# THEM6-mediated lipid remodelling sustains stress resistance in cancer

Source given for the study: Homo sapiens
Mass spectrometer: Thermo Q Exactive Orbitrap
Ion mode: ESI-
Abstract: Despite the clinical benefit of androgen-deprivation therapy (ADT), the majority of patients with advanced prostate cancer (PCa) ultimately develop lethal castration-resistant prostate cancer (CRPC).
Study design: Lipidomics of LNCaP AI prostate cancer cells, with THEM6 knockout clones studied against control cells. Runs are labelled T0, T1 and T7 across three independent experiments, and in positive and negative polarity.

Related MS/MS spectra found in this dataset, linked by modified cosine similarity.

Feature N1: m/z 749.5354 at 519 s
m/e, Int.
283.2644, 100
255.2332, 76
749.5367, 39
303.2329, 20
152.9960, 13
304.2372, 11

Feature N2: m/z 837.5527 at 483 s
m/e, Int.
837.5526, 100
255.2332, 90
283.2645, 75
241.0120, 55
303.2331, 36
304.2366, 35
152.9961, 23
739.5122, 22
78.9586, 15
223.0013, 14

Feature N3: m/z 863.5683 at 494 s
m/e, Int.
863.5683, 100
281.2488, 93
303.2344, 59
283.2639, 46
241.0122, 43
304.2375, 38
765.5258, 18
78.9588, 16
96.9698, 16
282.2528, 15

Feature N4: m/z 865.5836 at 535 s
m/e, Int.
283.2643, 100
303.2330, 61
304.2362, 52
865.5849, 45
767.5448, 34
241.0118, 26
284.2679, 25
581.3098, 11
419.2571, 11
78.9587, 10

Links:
N3 = N2 +C2H2 (26.0156)
N4 = N2 +C2H4 (28.0309)
N2 = N1 +C3H4O3 (88.0173)

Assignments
N2: PI 16:0_18:0, C43H83O13P, [M-H]-; phosphatidylinositol by its class-specific fragments. The spectrum gives chain length, not branching or attachment site.
N3: Fragments are those of a phosphatidylinositol. Mass fits PI 18:0_18:1, C45H85O13P, as [M-H]-.
N4: Level 3: PI 18:0_18:0 | C45H87O13P | [M-H]-.
N1: Head-group and chain ions give phosphatidylglycerol (or its isomer BMP): PG 16:0_18:0, C40H79O10P, [M-H]-.
